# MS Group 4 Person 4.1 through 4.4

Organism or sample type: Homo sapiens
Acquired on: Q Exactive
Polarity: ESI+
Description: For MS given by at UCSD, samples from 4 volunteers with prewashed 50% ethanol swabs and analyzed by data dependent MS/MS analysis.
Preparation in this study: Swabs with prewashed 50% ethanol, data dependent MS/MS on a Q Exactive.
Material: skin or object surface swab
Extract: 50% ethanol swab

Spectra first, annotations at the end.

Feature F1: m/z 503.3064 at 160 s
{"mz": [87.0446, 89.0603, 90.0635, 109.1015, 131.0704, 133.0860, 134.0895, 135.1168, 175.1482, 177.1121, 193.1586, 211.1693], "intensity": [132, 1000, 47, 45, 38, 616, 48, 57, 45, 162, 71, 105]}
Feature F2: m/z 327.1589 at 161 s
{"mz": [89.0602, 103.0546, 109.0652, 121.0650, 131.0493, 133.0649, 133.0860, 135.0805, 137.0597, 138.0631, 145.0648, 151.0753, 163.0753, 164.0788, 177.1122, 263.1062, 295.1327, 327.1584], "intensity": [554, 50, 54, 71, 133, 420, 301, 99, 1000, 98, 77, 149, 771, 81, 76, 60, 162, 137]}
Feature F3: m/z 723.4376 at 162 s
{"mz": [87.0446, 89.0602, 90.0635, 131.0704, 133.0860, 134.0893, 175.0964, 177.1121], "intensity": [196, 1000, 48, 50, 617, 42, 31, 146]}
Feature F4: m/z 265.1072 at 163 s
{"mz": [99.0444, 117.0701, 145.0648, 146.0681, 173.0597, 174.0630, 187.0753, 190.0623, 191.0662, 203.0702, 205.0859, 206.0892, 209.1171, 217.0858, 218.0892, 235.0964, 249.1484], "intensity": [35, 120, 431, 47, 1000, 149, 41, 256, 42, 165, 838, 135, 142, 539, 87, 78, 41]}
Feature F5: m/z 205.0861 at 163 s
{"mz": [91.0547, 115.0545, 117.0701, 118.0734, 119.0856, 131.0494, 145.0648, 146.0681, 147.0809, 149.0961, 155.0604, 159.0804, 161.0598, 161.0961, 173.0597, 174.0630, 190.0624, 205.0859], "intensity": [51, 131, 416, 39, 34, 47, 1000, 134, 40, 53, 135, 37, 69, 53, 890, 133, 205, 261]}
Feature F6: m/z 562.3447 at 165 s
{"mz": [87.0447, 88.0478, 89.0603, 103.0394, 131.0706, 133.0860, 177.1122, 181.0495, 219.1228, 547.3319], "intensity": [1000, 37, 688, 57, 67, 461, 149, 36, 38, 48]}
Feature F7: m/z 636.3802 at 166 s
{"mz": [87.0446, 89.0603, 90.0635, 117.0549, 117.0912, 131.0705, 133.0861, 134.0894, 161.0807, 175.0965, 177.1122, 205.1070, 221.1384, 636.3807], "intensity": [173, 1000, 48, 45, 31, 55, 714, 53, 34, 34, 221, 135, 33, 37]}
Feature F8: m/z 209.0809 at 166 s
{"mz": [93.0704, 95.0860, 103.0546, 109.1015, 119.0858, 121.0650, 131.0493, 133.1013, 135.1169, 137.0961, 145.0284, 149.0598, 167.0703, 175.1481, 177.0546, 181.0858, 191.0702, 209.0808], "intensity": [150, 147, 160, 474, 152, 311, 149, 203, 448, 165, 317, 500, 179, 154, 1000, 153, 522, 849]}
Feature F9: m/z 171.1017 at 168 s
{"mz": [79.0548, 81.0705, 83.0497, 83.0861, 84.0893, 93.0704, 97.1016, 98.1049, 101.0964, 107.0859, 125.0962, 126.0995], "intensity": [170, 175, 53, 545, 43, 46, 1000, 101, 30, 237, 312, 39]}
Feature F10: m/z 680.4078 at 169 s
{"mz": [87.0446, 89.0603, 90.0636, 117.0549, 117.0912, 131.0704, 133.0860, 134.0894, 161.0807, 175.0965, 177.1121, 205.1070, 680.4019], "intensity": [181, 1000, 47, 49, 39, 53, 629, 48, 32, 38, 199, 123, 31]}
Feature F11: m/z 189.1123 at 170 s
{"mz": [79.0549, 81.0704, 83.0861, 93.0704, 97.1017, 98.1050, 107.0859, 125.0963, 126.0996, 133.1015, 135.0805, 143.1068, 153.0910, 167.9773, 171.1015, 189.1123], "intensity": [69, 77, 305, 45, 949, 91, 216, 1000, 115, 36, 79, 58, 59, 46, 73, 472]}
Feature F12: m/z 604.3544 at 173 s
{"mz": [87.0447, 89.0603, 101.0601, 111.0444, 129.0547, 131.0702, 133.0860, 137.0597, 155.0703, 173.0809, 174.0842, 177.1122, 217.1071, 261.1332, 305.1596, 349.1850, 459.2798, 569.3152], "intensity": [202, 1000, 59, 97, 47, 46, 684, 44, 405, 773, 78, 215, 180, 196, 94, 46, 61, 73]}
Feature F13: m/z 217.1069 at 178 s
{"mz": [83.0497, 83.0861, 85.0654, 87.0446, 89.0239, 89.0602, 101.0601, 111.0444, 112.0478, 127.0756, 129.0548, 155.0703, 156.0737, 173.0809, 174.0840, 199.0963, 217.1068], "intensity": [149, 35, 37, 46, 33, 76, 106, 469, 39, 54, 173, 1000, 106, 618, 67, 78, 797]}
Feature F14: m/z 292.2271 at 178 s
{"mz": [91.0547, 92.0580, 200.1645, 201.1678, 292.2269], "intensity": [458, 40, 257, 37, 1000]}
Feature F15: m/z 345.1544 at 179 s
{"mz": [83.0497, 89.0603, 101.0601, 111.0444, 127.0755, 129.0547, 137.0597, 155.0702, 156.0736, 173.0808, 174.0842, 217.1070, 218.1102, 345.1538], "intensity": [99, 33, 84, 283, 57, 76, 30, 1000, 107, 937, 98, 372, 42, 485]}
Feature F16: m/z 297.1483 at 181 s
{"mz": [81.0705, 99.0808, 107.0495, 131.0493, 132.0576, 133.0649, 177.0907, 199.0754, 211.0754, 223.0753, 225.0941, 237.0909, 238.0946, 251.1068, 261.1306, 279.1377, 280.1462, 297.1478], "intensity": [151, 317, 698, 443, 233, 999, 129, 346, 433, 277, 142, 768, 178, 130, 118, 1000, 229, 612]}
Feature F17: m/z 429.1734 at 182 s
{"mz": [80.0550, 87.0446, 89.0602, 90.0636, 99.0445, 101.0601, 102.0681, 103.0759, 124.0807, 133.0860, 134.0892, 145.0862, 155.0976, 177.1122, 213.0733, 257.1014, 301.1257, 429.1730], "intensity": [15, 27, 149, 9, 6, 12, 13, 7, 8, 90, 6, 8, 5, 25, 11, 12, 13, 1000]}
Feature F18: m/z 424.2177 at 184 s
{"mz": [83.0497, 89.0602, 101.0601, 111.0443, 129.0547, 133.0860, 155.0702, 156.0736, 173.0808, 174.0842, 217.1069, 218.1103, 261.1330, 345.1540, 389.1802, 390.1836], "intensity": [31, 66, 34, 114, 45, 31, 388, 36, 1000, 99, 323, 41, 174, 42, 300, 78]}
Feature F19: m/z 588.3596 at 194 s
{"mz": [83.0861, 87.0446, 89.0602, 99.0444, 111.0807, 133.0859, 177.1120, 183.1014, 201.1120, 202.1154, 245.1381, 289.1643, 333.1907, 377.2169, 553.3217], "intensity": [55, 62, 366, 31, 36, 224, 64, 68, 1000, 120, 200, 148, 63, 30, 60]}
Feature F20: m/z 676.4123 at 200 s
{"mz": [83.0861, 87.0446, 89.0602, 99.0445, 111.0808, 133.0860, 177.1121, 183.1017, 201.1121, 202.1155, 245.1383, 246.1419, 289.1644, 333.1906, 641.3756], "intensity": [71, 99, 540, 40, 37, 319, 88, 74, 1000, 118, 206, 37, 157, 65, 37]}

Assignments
F1 (503.3064): Level 2: undecaethylene glycol | C22H46O12 | [M+H]+ | OCCOCCOCCOCCOCCOCCOCCOCCOCCOCCOCCO. Compound class: Organooxygen compounds.
Peaks: m/z 87.0446 C4H7O2+; m/z 89.0603 C4H9O2+ from *CCOCCO; m/z 131.0704 C6H11O3+
F2 (327.1589): The ion is C20H23O4+.
Peaks: m/z 103.0546 C8H7+; m/z 109.0652 C7H9O+; m/z 121.0650 C8H9O+; m/z 131.0493 C9H7O+ loss of C11H16O3; m/z 133.0649 C9H9O+ loss of C11H14O3; m/z 135.0805 C9H11O+ loss of C11H12O3; m/z 137.0597 C8H9O2+ loss of C12H14O2; m/z 145.0648 C10H9O+ loss of C10H14O3; m/z 151.0753 C9H11O2+ loss of C11H12O2; m/z 163.0753 C10H11O2+ loss of C10H12O2; m/z 263.1062 C18H15O2+ loss of C2H8O2; m/z 295.1327 C19H19O3+ loss of CH4O; m/z 327.1584 precursor
F3 (723.4376): [M+H]+ of C32H66O17: HO-PEG16-OH, OCCOCCOCCOCCOCCOCCOCCOCCOCCOCCOCCOCCOCCOCCOCCOCCO. Class: Organooxygen compounds.
Possible structures for C32H66O17 [M+H]+ (probability): HO-PEG16-OH, OCCOCCOCCOCCOCCOCCOCCOCCOCCOCCOCCOCCOCCOCCOCCOCCO: 95%; something else: 5%
Peaks: m/z 87.0446 C4H7O2+; m/z 89.0602 C4H9O2+ from *CCOCCO; m/z 131.0704 C6H11O3+
F4 (265.1072): The ion is C14H17O5+.
Peaks: m/z 117.0701 C9H9+ loss of C5H8O5; m/z 145.0648 C10H9O+ loss of C4H8O4; m/z 173.0597 C11H9O2+ loss of C3H8O3; m/z 187.0753 C12H11O2+ loss of C2H6O3; m/z 190.0623 C11H10O3+•; m/z 203.0702 C12H11O3+ loss of C2H6O2; m/z 205.0859 C12H13O3+ loss of C2H4O2; m/z 209.1171 C12H17O3+ loss of C2O2; m/z 217.0858 C13H13O3+ loss of CH4O2; m/z 235.0964 C13H15O4+ loss of CH2O
F5 (205.0861): Level 3: related to the [M+H-H2O]+ ion of Sinapyl alcohol, COc1cc(C=CCO)cc(OC)c1O, with +C (+12.0000 Da). That gives C12H13O3+. Treat the relationship as a lead only. Co-elutes with F4, which gives this ion as a fragment: possibly formed in the source.
Peaks: m/z 91.0547 C7H7+ loss of C5H6O3; m/z 115.0545 C9H7+ loss of C3H6O3; m/z 117.0701 C9H9+ loss of C3H4O3; m/z 119.0856 C9H11+ loss of C3H2O3; m/z 131.0494 C9H7O+ loss of C3H6O2; m/z 145.0648 C10H9O+ loss of C2H4O2; m/z 147.0809 C10H11O+ loss of C2H2O2; m/z 161.0598 C10H9O2+ loss of C2H4O; m/z 173.0597 C11H9O2+ loss of CH4O; m/z 190.0624 C11H10O3+•; m/z 205.0859 precursor
F6 (562.3447): C24H52NO13+; most likely C24H48O13 as [M+NH4]+. No structure assigned. Class: Organooxygen compounds. (p = 0.98).
Possible structures for C24H48O13 [M+NH4]+ (probability): CC(=O)OCCOCCOCCOCCOCCOCCOCCOCCOCCOCCOCCO (in silico): 22%; something else: 78%
Peaks: m/z 87.0447 C4H7O2+; m/z 89.0603 C4H9O2+; m/z 103.0394 C4H7O3+; m/z 131.0706 C6H11O3+
F7 (636.3802): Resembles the [M+NH4]+ spectrum of HO-PEG13-OH (OCCOCCOCCOCCOCCOCCOCCOCCOCCOCCOCCOCCOCCO, m/z 608.3852); the precursor differs by +CO. Likely C27H54O15, observed as [M+NH4]+. The link is tentative.
Peaks: m/z 87.0446 C4H7O2+; m/z 89.0603 C4H9O2+; m/z 117.0549 C5H9O3+; m/z 117.0912 C6H13O2+; m/z 161.0807 C7H13O4+; m/z 205.1070 C9H17O5+; m/z 221.1384 C10H21O5+; m/z 636.3807 precursor
F8 (209.0809): The ion is C11H13O4+.
Peaks: m/z 93.0704 C7H9+ loss of C4H4O4; m/z 95.0860 C7H11+ loss of C4H2O4; m/z 103.0546 C8H7+ loss of C3H6O4; m/z 109.1015 C8H13+ loss of C3O4; m/z 119.0858 C9H11+ loss of C2H2O4; m/z 121.0650 C8H9O+ loss of C3H4O3; m/z 131.0493 C9H7O+ loss of C2H6O3; m/z 137.0961 C9H13O+ loss of C2O3; m/z 145.0284 C9H5O2+ loss of C2H8O2; m/z 149.0598 C9H9O2+ loss of C2H4O2; m/z 167.0703 C9H11O3+ loss of C2H2O; m/z 177.0546 C10H9O3+ loss of CH4O; m/z 181.0858 C10H13O3+ loss of CO; m/z 191.0702 C11H11O3+ loss of H2O; m/z 209.0808 precursor
F9 (171.1017): The ion is C9H15O3+. (p = 1.00).
Peaks: m/z 79.0548 C6H7+ loss of C3H8O3; m/z 81.0705 C6H9+ loss of C3H6O3; m/z 83.0497 C5H7O+ loss of C4H8O2; m/z 83.0861 C6H11+ loss of C3H4O3; m/z 93.0704 C7H9+ loss of C2H6O3; m/z 97.1016 C7H13+ loss of C2H2O3; m/z 107.0859 C8H11+ loss of CH2O2 + H2O; m/z 125.0962 C8H13O+ loss of CH2O2
F10 (680.4078): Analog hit: HO-PEG14-OH | OCCOCCOCCOCCOCCOCCOCCOCCOCCOCCOCCOCCOCCOCCO | [M+NH4]+ | delta +27.9949 | +CO. Formula C29H58O16, [M+NH4]+. The scaffold is a hypothesis.
Peaks: m/z 87.0446 C4H7O2+; m/z 89.0603 C4H9O2+; m/z 117.0549 C5H9O3+; m/z 117.0912 C6H13O2+; m/z 131.0704 C6H11O3+; m/z 161.0807 C7H13O4+; m/z 175.0965 C8H15O4+; m/z 205.1070 C9H17O5+; m/z 680.4019 precursor
F11 (189.1123): The ion is C9H17O4+. Class: Fatty Acyls. May be an in-source fragment. (p = 1.00).
Peaks: m/z 79.0549 C6H7+ loss of C3H10O4; m/z 81.0704 C6H9+ loss of C3H8O4; m/z 83.0861 C6H11+ loss of C3H6O4; m/z 93.0704 C7H9+ loss of C2H8O4; m/z 97.1017 C7H13+ loss of C2H4O4; m/z 107.0859 C8H11+ loss of CH6O4; m/z 125.0963 C8H13O+ loss of CH2O2 + H2O; m/z 135.0805 C9H11O+ loss of 3 H2O; m/z 143.1068 C8H15O2+ loss of CH2O2; m/z 153.0910 C9H13O2+ loss of 2 H2O; m/z 171.1015 C9H15O3+ loss of H2O; m/z 189.1123 precursor
F12 (604.3544): C26H54NO14+; most likely C26H50O14 as [M+NH4]+. No structure assigned. (p = 0.99).
Possible structures for C26H50O14 [M+NH4]+ (probability): O=C(O)CCCCC(=O)OCCOCCOCCOCCOCCOCCOCCOCCOCCOCCO: 43%; something else: 57%
Peaks: m/z 87.0447 C4H7O2+; m/z 89.0603 C4H9O2+; m/z 101.0601 C5H9O2+; m/z 111.0444 C6H7O2+; m/z 129.0547 C6H9O3+; m/z 131.0702 C6H11O3+; m/z 137.0597 C8H9O2+; m/z 155.0703 C8H11O3+; m/z 173.0809 C8H13O4+; m/z 217.1071 C10H17O5+; m/z 261.1332 C12H21O6+; m/z 305.1596 C14H25O7+; m/z 459.2798 C20H43O11+ loss of C6H11NO3; m/z 569.3152 C26H49O13+ loss of H2O + NH3
F13 (217.1069): The ion is C10H17O5+. May be an in-source fragment. Co-elutes with F15, which gives this ion as a fragment: possibly formed in the source.
Peaks: m/z 83.0497 C5H7O+ loss of C5H10O4; m/z 87.0446 C4H7O2+ loss of C6H10O3; m/z 89.0602 C4H9O2+ loss of C6H8O3; m/z 101.0601 C5H9O2+ loss of C5H8O3; m/z 111.0444 C6H7O2+ loss of C4H10O3; m/z 127.0756 C7H11O2+ loss of C3H6O3; m/z 129.0548 C6H9O3+ loss of C4H8O2; m/z 155.0703 C8H11O3+ loss of C2H6O2; m/z 173.0809 C8H13O4+ loss of C2H4O; m/z 199.0963 C10H15O4+ loss of H2O; m/z 217.1068 precursor
F14 (292.2271): C18H30NO2+; most likely C18H30NO2 as [M]+. No structure assigned. Class: Benzene and substituted derivatives.
Possible structures for C18H30NO2 [M]+ (probability): C[N+](C)(CCCCCCCCC(=O)O)Cc1ccccc1 (in silico): 21%; something else: 79%
Peaks: m/z 91.0547 C7H7+; m/z 200.1645 C11H22NO2+ loss of C7H8; m/z 292.2269 precursor
F15 (345.1544): The ion is C16H25O8+.
Peaks: m/z 83.0497 C5H7O+; m/z 101.0601 C5H9O2+; m/z 111.0444 C6H7O2+; m/z 127.0755 C7H11O2+; m/z 129.0547 C6H9O3+; m/z 155.0702 C8H11O3+ loss of C8H14O5; m/z 173.0808 C8H13O4+ loss of C8H12O4; m/z 217.1070 C10H17O5+ loss of C6H8O3; m/z 345.1538 precursor
F16 (297.1483): The ion is C19H21O3+. (p = 0.98).
Peaks: m/z 81.0705 C6H9+; m/z 99.0808 C6H11O+ loss of C13H10O2; m/z 107.0495 C7H7O+ loss of C12H14O2; m/z 131.0493 C9H7O+ loss of C10H14O2; m/z 132.0576 C9H8O+•; m/z 133.0649 C9H9O+ loss of C10H12O2; m/z 177.0907 C11H13O2+ loss of C8H8O; m/z 199.0754 C13H11O2+ loss of C6H10O; m/z 211.0754 C14H11O2+ loss of C5H10O; m/z 223.0753 C15H11O2+ loss of C4H10O; m/z 237.0909 C16H13O2+ loss of C3H8O; m/z 251.1068 C17H15O2+ loss of C2H6O; m/z 279.1377 C19H19O2+ loss of H2O; m/z 280.1462 C19H20O2+•; m/z 297.1478 precursor
F17 (429.1734): C18H30NaO10+; most likely C18H30O10 as [M+Na]+. No structure assigned. Class: Carboxylic acids and derivatives. This ion alone may not settle the call.
Peaks: m/z 87.0446 C4H7O2+; m/z 89.0602 C4H9O2+; m/z 101.0601 C5H9O2+; m/z 103.0759 C5H11O2+; m/z 145.0862 C7H13O3+; m/z 213.0733 C8H14NaO5+; m/z 301.1257 C12H22NaO7+ loss of C6H8O3; m/z 429.1730 precursor
F18 (424.2177): C18H34NO10+; most likely C18H30O10 as [M+NH4]+. No structure assigned. Class: Carboxylic acids and derivatives.
Possible structures for C18H30O10 [M+NH4]+ (probability): O=C(O)CCCCC(=O)OCCOCCOCCOC(=O)CCCCC(=O)O: 30%; O=C(CCCCC(=O)OCCOC(=O)CCCCC(=O)OCCO)OCCO: 5%; O=C(O)CCCCC(=O)OCCOCCOC(=O)CCCCC(=O)OCCO (in silico): 3%; something else: 62%
Peaks: m/z 89.0602 C4H9O2+; m/z 111.0443 C6H7O2+; m/z 129.0547 C6H9O3+; m/z 155.0702 C8H11O3+; m/z 173.0808 C8H13O4+; m/z 217.1069 C10H17O5+; m/z 261.1330 C12H21O6+ loss of C6H13NO4; m/z 345.1540 C16H25O8+ loss of C2H9NO2; m/z 389.1802 C18H29O9+ loss of H2O + NH3
F19 (588.3596): C26H54NO13+; most likely C26H50O13 as [M+NH4]+. No structure assigned. Class: Fatty Acyls.
Possible structures for C26H50O13 [M+NH4]+ (probability): O=C(CCCCCCC(=O)OCCOCCOCCOCCOCCO)OCCOCCOCCOCCO (in silico): 19%; something else: 81%
Peaks: m/z 83.0861 C6H11+; m/z 87.0446 C4H7O2+; m/z 89.0602 C4H9O2+; m/z 183.1014 C10H15O3+; m/z 201.1120 C10H17O4+; m/z 245.1381 C12H21O5+; m/z 289.1643 C14H25O6+; m/z 553.3217 C26H49O12+ loss of H2O + NH3
F20 (676.4123): C30H62NO15+; most likely C30H58O15 as [M+NH4]+. No structure assigned.
Possible structures for C30H58O15 [M+NH4]+ (probability): O=C(O)CCCCCCC(=O)OCCOCCOCCOCCOCCOCCOCCOCCOCCOCCOCCO (in silico): 7%; O=C(CCCCCCC(=O)OCCOCCOCCOCCOCCOCCO)OCCOCCOCCOCCOCCO (in silico): 4%; something else: 89%
Peaks: m/z 83.0861 C6H11+; m/z 87.0446 C4H7O2+; m/z 89.0602 C4H9O2+; m/z 99.0445 C5H7O2+; m/z 183.1017 C10H15O3+; m/z 201.1121 C10H17O4+; m/z 245.1383 C12H21O5+; m/z 289.1644 C14H25O6+; m/z 333.1906 C16H29O7+
